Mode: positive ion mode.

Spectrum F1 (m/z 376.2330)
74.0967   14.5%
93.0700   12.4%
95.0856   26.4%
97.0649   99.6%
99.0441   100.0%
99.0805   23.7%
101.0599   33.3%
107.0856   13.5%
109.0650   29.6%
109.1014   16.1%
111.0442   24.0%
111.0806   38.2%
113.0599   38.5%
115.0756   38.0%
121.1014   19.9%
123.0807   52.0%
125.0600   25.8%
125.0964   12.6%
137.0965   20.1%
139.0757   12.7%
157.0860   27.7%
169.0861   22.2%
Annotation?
Ion C18H34NO7+, likely [M+NH4]+ of C18H30O7; structure open. Elutes at 3.6 min.

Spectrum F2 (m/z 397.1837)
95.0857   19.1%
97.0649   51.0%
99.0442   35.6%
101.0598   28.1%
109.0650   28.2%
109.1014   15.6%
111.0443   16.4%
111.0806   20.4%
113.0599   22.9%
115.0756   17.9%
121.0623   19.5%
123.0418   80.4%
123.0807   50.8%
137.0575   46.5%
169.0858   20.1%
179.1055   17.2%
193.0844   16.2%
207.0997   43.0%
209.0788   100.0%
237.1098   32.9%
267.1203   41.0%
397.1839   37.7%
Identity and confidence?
Fragment formulas: 209.0788 C9H14NaO4+, 123.0418 C5H8NaO2+, 97.0649 C6H9O+. Ion C18H30NaO8+, likely [M+Na]+ of C18H30O8; structure open. Elutes at 3.5 min.

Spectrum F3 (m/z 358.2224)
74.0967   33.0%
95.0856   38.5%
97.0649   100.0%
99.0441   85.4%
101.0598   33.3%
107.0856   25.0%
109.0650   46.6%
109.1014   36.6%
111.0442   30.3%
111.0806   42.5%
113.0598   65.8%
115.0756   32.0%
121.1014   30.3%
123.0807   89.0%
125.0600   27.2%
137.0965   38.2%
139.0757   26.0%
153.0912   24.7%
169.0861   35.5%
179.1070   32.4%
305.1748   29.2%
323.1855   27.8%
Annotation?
Fragment formulas: 113.0598 C6H9O2+, 99.0441 C5H7O2+, 97.0649 C6H9O+. Best ion formula, uncertain: C18H32NO6+. Elutes at 3.6 min.

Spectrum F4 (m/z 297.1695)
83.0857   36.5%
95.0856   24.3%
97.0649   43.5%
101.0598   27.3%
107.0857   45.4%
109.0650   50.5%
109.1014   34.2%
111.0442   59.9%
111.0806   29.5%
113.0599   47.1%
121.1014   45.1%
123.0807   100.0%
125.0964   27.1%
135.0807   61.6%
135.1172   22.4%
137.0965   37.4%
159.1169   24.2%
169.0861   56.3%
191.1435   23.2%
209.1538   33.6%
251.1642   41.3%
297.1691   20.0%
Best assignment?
The ion is C16H25O5+. Elutes at 3.7 min.

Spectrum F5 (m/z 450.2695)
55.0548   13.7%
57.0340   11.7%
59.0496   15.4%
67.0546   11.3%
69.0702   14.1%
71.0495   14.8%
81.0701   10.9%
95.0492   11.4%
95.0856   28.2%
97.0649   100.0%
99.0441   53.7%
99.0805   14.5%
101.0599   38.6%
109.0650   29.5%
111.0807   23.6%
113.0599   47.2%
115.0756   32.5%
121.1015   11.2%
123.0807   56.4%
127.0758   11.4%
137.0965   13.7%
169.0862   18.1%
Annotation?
Main product ions: 113.0599 C6H9O2+, 101.0599 C5H9O2+, 99.0441 C5H7O2+, 97.0649 C6H9O+. Ion C21H40NO9+, likely [M+NH4]+ of C21H36O9; structure open. Elutes at 3.7 min.

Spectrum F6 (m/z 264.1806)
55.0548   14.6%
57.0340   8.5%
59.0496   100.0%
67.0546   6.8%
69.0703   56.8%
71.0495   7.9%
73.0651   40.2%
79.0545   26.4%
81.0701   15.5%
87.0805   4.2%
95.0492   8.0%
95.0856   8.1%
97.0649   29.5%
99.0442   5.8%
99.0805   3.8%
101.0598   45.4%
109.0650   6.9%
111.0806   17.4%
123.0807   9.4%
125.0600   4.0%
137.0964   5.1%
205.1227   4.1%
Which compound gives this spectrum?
Assigned ions: 101.0598 C5H9O2+, 73.0651 C4H9O+, 69.0703 C5H9+, 59.0496 C3H7O+. Ion C12H26NO5+, likely [M+NH4]+ of C12H22O5; structure open. Elutes at 3.5 min.

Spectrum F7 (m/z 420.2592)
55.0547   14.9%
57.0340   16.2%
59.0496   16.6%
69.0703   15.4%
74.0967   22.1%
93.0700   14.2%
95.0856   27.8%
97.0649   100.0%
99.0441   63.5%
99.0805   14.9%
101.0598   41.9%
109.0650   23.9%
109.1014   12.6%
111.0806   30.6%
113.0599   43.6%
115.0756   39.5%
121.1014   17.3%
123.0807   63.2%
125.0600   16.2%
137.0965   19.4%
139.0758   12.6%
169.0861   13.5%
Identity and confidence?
Main product ions: 113.0599 C6H9O2+, 99.0441 C5H7O2+, 97.0649 C6H9O+. The ion is C20H38NO8+. Elutes at 3.6 min.

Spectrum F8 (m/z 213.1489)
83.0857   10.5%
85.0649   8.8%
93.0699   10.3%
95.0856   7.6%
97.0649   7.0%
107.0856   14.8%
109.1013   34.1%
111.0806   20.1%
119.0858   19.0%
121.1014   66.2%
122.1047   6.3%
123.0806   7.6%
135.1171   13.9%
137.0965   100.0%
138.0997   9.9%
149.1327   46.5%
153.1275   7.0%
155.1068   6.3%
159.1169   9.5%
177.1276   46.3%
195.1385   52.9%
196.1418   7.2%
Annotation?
Fragments: 195.1385 C12H19O2+, 149.1327 C11H17+. Ion C12H21O3+, likely [M+H]+ of C12H20O3; structure open. Elutes at 3.6 min.

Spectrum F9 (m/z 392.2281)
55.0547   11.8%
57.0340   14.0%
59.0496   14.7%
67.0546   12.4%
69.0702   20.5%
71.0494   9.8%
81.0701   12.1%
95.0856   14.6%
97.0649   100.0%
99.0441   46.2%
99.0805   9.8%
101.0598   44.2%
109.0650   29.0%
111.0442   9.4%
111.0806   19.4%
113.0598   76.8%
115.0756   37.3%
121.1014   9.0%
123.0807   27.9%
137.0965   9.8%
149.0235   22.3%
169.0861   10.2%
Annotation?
Fragments: 115.0756 C6H11O2+, 113.0598 C6H9O2+, 109.0650 C7H9O+, 101.0598 C5H9O2+, 99.0441 C5H7O2+, 97.0649 C6H9O+. Ion C18H34NO8+, likely [M+NH4]+ of C18H30O8; structure open. Elutes at 3.5 min.
Candidates for C18H30O8 [M+NH4]+, with the chance of each: 0.07 CC(OCC1CO1)C(OCC1CO1)C(OCC1CO1)C(C)OCC1CO1; 0.04 C(OCC(COCC1CO1)C(COCC1CO1)COCC1CO1)C1CO1; 0.89 something else

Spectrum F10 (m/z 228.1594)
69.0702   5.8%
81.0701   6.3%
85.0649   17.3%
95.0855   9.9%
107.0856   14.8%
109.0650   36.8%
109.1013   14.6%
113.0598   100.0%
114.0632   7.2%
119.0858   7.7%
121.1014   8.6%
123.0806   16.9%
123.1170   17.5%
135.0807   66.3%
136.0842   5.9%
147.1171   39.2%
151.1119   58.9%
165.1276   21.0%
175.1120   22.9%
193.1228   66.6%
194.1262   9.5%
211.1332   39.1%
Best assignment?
Fragments: 193.1228 C12H17O2+, 135.0807 C9H11O+, 113.0598 C6H9O2+. The ion is C12H22NO3+. Elutes at 3.5 min.

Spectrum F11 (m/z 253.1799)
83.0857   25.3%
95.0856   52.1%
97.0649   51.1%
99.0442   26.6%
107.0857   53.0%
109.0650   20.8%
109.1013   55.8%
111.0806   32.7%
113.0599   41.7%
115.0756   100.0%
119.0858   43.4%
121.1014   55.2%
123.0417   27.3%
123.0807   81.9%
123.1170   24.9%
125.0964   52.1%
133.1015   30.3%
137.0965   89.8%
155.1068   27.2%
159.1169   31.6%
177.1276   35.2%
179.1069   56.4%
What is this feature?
Main product ions: 179.1069 C11H15O2+, 125.0964 C8H13O+, 115.0756 C6H11O2+, 109.1013 C8H13+, 107.0857 C8H11+, 95.0856 C7H11+. Ion C15H25O3+, likely [M+H]+ of C15H24O3; structure open. Elutes at 3.6 min.

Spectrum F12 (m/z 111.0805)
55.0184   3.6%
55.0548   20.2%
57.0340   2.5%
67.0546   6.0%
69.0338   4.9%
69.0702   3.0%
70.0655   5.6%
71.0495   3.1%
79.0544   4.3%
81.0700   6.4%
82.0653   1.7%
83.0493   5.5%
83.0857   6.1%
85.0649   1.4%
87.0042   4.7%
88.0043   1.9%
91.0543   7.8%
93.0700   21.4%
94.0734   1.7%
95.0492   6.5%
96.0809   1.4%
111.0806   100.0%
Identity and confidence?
Peaks explained: 95.0492 C6H7O+, 93.0700 C7H9+, 55.0548 C4H7+. Level 4: C7H11O+. May be an in-source fragment of F11. Elutes at 3.7 min.

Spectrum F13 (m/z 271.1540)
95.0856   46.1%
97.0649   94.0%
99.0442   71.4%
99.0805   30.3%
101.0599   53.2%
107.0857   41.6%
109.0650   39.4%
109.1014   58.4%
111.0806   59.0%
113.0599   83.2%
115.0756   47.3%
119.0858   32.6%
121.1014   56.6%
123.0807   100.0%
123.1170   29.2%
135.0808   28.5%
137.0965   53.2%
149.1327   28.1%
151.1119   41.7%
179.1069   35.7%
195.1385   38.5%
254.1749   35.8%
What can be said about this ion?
Fragment formulas: 113.0599 C6H9O2+, 99.0442 C5H7O2+, 97.0649 C6H9O+. The ion is C14H23O5+. Elutes at 3.7 min.

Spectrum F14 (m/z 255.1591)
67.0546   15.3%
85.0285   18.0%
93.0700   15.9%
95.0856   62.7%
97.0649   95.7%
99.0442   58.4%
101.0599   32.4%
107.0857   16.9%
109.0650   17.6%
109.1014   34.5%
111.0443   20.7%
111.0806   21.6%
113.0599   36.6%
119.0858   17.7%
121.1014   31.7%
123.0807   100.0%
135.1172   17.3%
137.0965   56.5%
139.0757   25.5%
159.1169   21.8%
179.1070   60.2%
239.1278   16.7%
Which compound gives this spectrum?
Assigned ions: 97.0649 C6H9O+, 95.0856 C7H11+. The ion is C14H23O4+. Elutes at 3.5 min.

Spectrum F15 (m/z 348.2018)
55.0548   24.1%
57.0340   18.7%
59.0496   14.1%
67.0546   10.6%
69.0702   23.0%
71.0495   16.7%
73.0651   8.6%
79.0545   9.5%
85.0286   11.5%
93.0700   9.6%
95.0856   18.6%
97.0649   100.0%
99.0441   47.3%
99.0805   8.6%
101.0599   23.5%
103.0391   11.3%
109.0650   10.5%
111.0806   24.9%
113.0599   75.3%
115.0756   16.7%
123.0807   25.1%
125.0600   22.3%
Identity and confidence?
Assigned ions: 113.0599 C6H9O2+, 111.0806 C7H11O+, 101.0599 C5H9O2+, 99.0441 C5H7O2+, 97.0649 C6H9O+, 55.0548 C4H7+. Ion C16H30NO7+, likely [M+NH4]+ of C16H26O7; structure open. Elutes at 3.5 min.

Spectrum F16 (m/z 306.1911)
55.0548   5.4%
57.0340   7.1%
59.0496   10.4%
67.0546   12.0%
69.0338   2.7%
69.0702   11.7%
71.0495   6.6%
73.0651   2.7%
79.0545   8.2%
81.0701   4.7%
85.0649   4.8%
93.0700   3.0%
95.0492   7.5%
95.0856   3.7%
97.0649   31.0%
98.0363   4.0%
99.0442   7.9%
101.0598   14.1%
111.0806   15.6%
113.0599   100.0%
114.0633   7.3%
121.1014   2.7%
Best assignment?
Peaks explained: 113.0599 C6H9O2+, 111.0806 C7H11O+, 101.0598 C5H9O2+, 97.0649 C6H9O+. Ion C14H28NO6+, likely [M+NH4]+ of C14H24O6; structure open. Elutes at 3.5 min.

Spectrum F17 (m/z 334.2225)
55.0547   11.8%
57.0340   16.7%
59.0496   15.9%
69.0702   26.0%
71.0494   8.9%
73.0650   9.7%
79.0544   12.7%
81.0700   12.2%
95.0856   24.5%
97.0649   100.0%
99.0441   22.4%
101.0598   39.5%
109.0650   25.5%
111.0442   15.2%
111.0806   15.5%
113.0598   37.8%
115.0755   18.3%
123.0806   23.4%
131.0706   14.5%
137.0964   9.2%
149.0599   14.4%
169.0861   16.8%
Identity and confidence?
Fragment formulas: 113.0598 C6H9O2+, 101.0598 C5H9O2+, 97.0649 C6H9O+, 69.0702 C5H9+. Ion C16H32NO6+, likely [M+NH4]+ of C16H28O6; structure open. Elutes at 3.6 min.

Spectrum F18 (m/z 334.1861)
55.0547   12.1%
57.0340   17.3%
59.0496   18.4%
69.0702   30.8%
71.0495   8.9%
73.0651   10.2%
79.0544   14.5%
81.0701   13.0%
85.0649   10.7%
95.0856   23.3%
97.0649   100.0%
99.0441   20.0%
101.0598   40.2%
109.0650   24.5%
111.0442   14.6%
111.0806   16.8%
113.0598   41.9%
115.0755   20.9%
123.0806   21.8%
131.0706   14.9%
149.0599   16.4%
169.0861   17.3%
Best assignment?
Main product ions: 113.0598 C6H9O2+, 97.0649 C6H9O+. Ion C15H28NO7+, likely [M+NH4]+ of C15H24O7; structure open. Elutes at 3.6 min.
Candidates for C15H24O7 [M+NH4]+, with the chance of each: 0.11 CC1(C)OCC(C2OC(C)(C)OC2C2OC(C)(C)OC2=O)O1; 0.89 something else

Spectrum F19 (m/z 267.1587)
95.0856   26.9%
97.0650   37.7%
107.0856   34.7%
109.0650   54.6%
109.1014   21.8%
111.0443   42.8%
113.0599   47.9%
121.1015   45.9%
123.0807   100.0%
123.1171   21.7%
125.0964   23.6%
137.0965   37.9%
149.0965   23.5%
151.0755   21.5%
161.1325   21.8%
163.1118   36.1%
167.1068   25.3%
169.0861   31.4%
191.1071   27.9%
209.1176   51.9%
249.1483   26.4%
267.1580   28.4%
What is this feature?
Assigned ions: 209.1176 C12H17O3+, 163.1118 C11H15O+, 113.0599 C6H9O2+, 111.0443 C6H7O2+, 109.0650 C7H9O+, 97.0650 C6H9O+. The ion is C15H23O4+. Elutes at 3.5 min.

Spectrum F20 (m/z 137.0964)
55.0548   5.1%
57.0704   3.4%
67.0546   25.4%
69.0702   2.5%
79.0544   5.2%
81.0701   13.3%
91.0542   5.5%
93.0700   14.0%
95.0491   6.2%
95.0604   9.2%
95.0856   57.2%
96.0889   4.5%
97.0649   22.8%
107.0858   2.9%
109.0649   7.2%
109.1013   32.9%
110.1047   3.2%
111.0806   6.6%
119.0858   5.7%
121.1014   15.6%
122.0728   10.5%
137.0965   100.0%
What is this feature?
Assigned ions: 109.1013 C8H13+, 95.0856 C7H11+. The ion is C9H13O+. Elutes at 3.6 min.

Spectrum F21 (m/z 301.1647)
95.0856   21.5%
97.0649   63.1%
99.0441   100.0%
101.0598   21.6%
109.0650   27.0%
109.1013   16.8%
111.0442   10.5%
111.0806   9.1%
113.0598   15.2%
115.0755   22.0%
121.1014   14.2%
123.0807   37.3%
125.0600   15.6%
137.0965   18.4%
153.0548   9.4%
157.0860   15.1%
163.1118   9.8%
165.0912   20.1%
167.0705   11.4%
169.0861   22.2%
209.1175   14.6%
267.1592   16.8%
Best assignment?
Assigned ions: 99.0441 C5H7O2+, 97.0649 C6H9O+. The ion is C15H25O6+. Elutes at 3.6 min.

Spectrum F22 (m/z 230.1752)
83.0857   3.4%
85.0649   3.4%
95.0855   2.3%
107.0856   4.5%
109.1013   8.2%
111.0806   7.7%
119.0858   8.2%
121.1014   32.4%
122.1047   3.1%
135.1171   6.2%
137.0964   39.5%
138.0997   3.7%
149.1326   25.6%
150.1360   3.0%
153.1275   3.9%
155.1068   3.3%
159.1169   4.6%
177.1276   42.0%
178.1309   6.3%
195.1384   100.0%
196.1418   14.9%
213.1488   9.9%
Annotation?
Peaks explained: 213.1488 C12H21O3+, 195.1384 C12H19O2+, 177.1276 C12H17O+, 149.1326 C11H17+. Ion C12H24NO3+, likely [M+NH4]+ of C12H20O3; structure open. Likely class: Lactones. Elutes at 3.6 min.

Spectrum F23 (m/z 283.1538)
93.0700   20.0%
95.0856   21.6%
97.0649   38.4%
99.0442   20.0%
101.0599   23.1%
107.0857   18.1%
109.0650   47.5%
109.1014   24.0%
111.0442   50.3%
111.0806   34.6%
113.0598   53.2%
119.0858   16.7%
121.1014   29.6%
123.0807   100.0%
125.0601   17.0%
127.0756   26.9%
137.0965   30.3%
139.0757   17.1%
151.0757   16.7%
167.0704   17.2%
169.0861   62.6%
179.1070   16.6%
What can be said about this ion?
Peaks explained: 169.0861 C9H13O3+, 113.0598 C6H9O2+, 111.0806 C7H11O+, 111.0442 C6H7O2+, 109.0650 C7H9O+, 97.0649 C6H9O+. The ion is C15H23O5+. Elutes at 3.7 min.

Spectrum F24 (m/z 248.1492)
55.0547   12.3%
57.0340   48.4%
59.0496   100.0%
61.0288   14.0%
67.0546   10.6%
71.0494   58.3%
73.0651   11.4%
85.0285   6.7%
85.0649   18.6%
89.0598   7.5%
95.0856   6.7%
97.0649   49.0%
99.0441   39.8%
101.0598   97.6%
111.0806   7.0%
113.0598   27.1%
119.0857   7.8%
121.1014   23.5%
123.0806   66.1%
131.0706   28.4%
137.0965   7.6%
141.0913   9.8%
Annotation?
Assigned ions: 101.0598 C5H9O2+, 71.0494 C4H7O+, 59.0496 C3H7O+. Ion C11H22NO5+, likely [M+NH4]+ of C11H18O5; structure open. Elutes at 3.6 min.

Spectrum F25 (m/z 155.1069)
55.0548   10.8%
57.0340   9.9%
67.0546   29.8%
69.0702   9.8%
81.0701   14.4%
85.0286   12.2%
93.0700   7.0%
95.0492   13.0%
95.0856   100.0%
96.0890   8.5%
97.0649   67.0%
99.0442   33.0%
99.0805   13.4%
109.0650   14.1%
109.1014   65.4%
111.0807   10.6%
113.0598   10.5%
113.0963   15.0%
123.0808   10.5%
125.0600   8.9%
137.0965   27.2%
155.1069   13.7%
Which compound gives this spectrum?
Peaks explained: 97.0649 C6H9O+, 95.0856 C7H11+. The ion is C9H15O2+. Possibly formed in the source. Elutes at 3.5 min.

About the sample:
Organism: Mus musculus
Mass spectrometer: Q Exactive
Preparation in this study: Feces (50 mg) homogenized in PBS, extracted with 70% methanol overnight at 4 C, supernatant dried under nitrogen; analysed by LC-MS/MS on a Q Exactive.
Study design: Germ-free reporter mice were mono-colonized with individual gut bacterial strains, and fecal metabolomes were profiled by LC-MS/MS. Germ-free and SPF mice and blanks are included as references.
Sample: material: feces; treatment: mono-colonized with Prevotella copri
Title: Mono-Colonized GF Reporter Mice
Keywords: Germ-free, Mouse
